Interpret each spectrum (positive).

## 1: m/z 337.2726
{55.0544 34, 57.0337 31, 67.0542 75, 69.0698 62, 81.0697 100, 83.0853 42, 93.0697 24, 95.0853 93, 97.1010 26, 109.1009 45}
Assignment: No annotation. Retention 450 s.

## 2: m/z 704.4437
{57.0699 4 = C4H9+, 67.0541 5 = C5H7+, 69.0697 5 = C5H9+, 81.0697 7 = C6H9+, 86.0959 4 = C5H12N+, 95.0852 9 = C7H11+, 184.0729 49 = C10H11NNaO+, 350.1927 19 = C17H29NNaO5+, 577.3421 7, 704.4423 100 = C36H63N3NaO9+ precursor}
Assignment: Formula C36H63N3O9 ([M+Na]+), rings plus double bonds: 7. No structure assigned. Retention 525 s.

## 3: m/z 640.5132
{57.0701 14 = C4H9+, 71.0854 22 = C5H11+, 81.0697 10 = C6H9+, 95.0853 10 = C7H11+, 109.1009 10 = C8H13+, 293.2105 100 = C18H29O3+, 313.2727 45 = C19H37O3+, 364.3199 21 = C23H42NO2+, 367.2464 11 = C21H35O5+, 605.4761 17 = C37H65O6+ (loss of H2O + NH3)}
Assignment: Ion formula C37H70NO7+; adduct and structure open. Confidence 0.96. Retention 598 s.

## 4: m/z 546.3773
{81.0697 10 = C6H9+, 93.0697 22 = C7H9+, 107.0489 14 = C7H7O+, 107.0854 15 = C8H11+, 121.1009 32 = C9H13+, 131.0852 27 = C10H11+, 149.0958 100 = C10H13O+, 167.1062 58 = C10H15O2+, 317.2101 11 = C20H29O3+, 546.3788 10 = C32H52NO6+ precursor}
Assignment: Formula only (level 4): ion C32H52NO6+; adduct uncertain. Retention 528 s.

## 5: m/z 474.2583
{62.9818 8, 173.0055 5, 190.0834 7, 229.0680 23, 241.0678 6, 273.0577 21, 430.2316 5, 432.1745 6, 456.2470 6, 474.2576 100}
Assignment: No annotation. Retention 507 s.

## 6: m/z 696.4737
{100.1118 87 = C6H14N+, 200.1640 24 = C11H22NO2+, 210.1483 100 = C12H20NO2+, 214.1795 10 = C12H24NO2+, 224.1639 49 = C13H22NO2+, 228.1587 47 = C12H22NO3+, 242.1743 23 = C13H24NO3+, 328.2106 8 = C17H30NO5+, 342.2263 12 = C18H32NO5+, 569.3775 8 = C30H53N2O8+ (loss of C7H13NO)}
Assignment: Likely formula C37H65N3O9 ([M+H]+, ion C37H66N3O9+). Likely class: Peptidomimetics. Confidence 0.96. Retention 502 s.
Structure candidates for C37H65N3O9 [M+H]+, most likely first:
- CCC(C)C1C(=O)OC(C(C)C)C(=O)N(C)C(C(C)CC)C(=O)OC(C(C)C)C(=O)N(C)C(C(C)CC)C(=O)OC(CC(C)C)C(=O)N1C (in silico): 11%
- something else: 89%

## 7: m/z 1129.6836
{86.0962 64 = C5H12N+, 100.1118 21 = C6H14N+, 114.0911 26 = C6H12NO+, 128.1067 48 = C7H14NO+, 142.0859 38 = C7H12NO2+, 156.1015 63 = C8H14NO2+, 166.0858 100 = C9H12NO2+, 298.2116 36 = C15H28N3O3+, 370.2324 44 = C18H32N3O5+, 1112.6572 29 = C56H90N9O14+ (loss of NH3)}
Assignment: Likely formula C56H89N9O14 ([M+NH4]+, ion C56H93N10O14+). Confidence 0.90. Retention 460 s.

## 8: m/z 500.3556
{59.0605 8, 99.0438 14 = C5H7O2+, 121.0281 40 = C7H5O2+, 123.0437 8 = C7H7O2+, 125.0594 7 = C7H9O2+, 139.0387 17 = C7H7O3+, 151.0386 9 = C8H7O3+, 153.0542 100 = C8H9O3+, 177.0542 21 = C10H9O3+, 195.0648 10 = C10H11O4+}
Assignment: Likely formula C27H46O7 ([M+NH4]+, ion C27H50NO7+). Confidence 0.93. Retention 509 s.

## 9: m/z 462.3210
{170.1171 25 = C9H16NO2+, 182.1172 19 = C10H16NO2+, 196.1329 12 = C11H18NO2+, 214.1069 100 = C10H16NO4+, 340.2261 34, 355.2234 17, 358.2367 43 = C22H32NO3+ (loss of C5H12O2), 394.2729 15 = C26H36NO2+ (loss of CH8O3), 412.2834 23 = C26H38NO3+ (loss of CH6O2), 444.3101 22 = C27H42NO4+ (loss of H2O)}
Assignment: Tentative composition C27H44NO5+. Confidence 0.77. Retention 495 s.

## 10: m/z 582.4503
{150.0909 16 = C9H12NO+, 184.1692 26 = C11H22NO+, 288.2315 68 = C19H30NO+, 290.2470 100 = C19H32NO+, 291.2501 10, 306.2418 99 = C19H32NO2+, 348.2523 38 = C21H34NO3+, 536.4435 19 = C36H58NO2+ (loss of CH2O2), 564.4393 59 = C37H58NO3+ (loss of H2O), 565.4440 13}
Assignment: Precursor ion composition C37H60NO4+; no structure assigned. Retention 563 s.

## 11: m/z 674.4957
{67.0542 16 = C5H7+, 69.0698 15 = C5H9+, 81.0697 20 = C6H9+, 95.0853 20 = C7H11+, 109.1009 15 = C8H13+, 119.0853 13 = C9H11+, 161.1321 43 = C12H17+, 261.1844 20 = C17H25O2+, 337.2727 100 = C21H37O3+, 338.2758 13}
Assignment: Formula C40H64O7 ([M+NH4]+), rings plus double bonds: 9. No structure assigned. Retention 592 s.

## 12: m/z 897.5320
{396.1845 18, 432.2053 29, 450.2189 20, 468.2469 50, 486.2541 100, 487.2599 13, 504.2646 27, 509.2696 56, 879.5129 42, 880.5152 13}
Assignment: No annotation. Retention 499 s.

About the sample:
Organism or sample type: Alternaria
Mass spectrometer: Q Exactive
Study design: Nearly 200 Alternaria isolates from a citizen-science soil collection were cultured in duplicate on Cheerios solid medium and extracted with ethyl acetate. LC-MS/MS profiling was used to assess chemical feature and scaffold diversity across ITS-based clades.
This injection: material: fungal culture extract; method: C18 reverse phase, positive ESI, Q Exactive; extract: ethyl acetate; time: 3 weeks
Study: Chemical and Genetic Fungal Diversity
Keywords: LCMS, ALTERNARIA
Accession: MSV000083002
